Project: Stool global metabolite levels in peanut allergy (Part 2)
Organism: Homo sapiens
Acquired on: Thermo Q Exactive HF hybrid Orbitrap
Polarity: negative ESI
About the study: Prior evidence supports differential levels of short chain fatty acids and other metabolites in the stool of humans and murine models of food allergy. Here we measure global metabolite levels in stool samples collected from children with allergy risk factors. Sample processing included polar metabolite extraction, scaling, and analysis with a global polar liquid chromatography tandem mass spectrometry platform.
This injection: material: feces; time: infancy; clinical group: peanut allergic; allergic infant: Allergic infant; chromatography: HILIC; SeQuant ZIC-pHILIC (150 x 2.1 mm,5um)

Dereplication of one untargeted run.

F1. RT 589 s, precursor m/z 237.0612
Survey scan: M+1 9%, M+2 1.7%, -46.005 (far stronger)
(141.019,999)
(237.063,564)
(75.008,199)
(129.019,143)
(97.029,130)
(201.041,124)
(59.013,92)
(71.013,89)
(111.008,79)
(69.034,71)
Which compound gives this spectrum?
Composition C8H13O8-; not identified further. Another ion of the same compound would help confirm this.
Peak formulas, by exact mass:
  237.063: precursor
  201.041: C8H9O6- (loss of 2 H2O)
  141.019: C6H5O4- (loss of C2H8O4)
  129.019: C5H5O4- (loss of C3H8O4)
  111.008: C5H3O3- (loss of C3H10O5)

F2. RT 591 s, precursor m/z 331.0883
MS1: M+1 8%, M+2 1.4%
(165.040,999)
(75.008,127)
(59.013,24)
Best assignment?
Composition C10H19O12-; not identified further. Another ion of the same compound would help confirm this.
Peak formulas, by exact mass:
  165.040: C5H9O6- (loss of C5H10O6)

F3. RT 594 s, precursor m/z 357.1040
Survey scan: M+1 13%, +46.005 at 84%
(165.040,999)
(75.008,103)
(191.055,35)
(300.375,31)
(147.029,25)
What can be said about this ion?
Composition C12H21O12-; not identified further.
Peak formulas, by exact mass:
  165.040: C5H9O6- (loss of C7H12O6)

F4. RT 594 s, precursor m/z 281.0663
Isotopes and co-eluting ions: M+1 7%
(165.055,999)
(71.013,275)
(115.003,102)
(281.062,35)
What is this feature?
Ion C13H13O7-, likely [M-H]- of C13H14O7; structure open.
Peak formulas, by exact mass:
  165.055: C9H9O3- (loss of C4H4O4)

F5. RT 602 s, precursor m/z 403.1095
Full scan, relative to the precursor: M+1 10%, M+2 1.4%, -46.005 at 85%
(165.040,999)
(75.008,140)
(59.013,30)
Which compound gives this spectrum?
Composition C13H23O14-; not identified further. Another ion of the same compound would help confirm this.
Peak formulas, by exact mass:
  165.040: C5H9O6-

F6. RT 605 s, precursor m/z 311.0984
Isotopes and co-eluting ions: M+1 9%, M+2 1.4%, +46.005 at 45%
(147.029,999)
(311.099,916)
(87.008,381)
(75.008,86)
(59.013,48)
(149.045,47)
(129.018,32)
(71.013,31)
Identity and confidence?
Composition C11H19O10-; not identified further. Another ion of the same compound would help confirm this.
Peak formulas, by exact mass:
  311.099: precursor
  147.029: C5H7O5- (loss of C6H12O5)

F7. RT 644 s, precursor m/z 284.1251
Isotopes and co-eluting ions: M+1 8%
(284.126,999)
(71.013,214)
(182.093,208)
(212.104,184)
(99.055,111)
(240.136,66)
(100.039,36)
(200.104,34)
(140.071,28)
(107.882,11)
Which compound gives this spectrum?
Ion C12H18N3O5-, likely [M-H]- of C12H19N3O5; structure open.
Peak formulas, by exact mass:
  284.126: precursor
  240.136: C11H18N3O3- (loss of CO2)
  212.104: C9H14N3O3- (loss of C3H4O2)
  200.104: C8H14N3O3- (loss of C4H4O2)
  182.093: C8H12N3O2- (loss of C4H6O3)

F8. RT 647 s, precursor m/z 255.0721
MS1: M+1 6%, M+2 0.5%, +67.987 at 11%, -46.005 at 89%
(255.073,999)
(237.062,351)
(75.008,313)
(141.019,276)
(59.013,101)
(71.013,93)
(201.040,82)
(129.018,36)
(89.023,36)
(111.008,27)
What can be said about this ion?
Composition C8H15O9-; not identified further.
Peak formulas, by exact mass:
  255.073: precursor
  237.062: C8H13O8- (loss of H2O)
  201.040: C8H9O6- (loss of 3 H2O)
  141.019: C6H5O4- (loss of C2H10O5)

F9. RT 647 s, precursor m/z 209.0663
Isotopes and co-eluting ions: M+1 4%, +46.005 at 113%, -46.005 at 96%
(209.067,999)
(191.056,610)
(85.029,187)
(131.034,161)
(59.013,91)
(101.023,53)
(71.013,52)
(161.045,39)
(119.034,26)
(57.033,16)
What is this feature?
Composition C7H13O7-; not identified further.
Peak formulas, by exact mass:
  209.067: precursor
  191.056: C7H11O6- (loss of H2O)
  119.034: C4H7O4- (loss of C3H6O3)

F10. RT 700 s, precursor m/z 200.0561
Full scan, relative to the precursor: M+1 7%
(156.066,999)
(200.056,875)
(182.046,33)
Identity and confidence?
Ion formula probably C8H10NO5-.
Peak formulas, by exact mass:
  200.056: precursor
  156.066: C7H10NO3- (loss of CO2)

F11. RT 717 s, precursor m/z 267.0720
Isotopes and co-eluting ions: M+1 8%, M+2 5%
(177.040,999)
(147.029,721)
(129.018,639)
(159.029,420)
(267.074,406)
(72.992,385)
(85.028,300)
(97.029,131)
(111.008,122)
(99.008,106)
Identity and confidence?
Ion C9H15O9-, likely [M-H]- of C9H16O9; structure open.
Chance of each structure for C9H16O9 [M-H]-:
  O=C(O)C(O)CC(O)C(O)C(O)C(O)C(=O)CO (in silico), p=6%
  O=C(O)C(CO)C1(O)OC(CO)C(O)C(O)C1O, p=4%
  CC(O)(C(=O)O)C1(O)OC(CO)C(O)C(O)C1O, p=4%
  none of these, p=86%
Peak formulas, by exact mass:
  267.074: precursor
  177.040: C6H9O6- (loss of C3H6O3)
  159.029: C6H7O5- (loss of C3H8O4)
  147.029: C5H7O5- (loss of C4H8O4)
  99.008: C4H3O3- (loss of C5H12O6)
  97.029: C5H5O2- (loss of C4H10O7)

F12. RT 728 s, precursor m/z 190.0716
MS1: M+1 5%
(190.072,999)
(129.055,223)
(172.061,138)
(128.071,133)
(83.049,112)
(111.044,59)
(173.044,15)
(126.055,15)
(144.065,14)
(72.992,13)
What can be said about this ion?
Composition C7H12NO5-; not identified further.
Peak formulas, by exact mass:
  190.072: precursor
  172.061: C7H10NO4- (loss of H2O)
  129.055: C6H9O3- (loss of CH3NO2)
  128.071: C6H10NO2- (loss of CH2O3)
  111.044: C6H7O2- (loss of CH5NO3)

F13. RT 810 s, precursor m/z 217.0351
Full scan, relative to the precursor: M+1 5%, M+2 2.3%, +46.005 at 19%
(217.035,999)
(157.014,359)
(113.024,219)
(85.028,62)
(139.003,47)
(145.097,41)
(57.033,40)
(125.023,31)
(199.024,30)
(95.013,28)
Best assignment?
Composition C8H9O7-; not identified further.
Peak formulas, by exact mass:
  217.035: precursor
  199.024: C8H7O6- (loss of H2O)
  157.014: C6H5O5- (loss of C2H4O2)
  113.024: C5H5O3- (loss of C3H4O4)
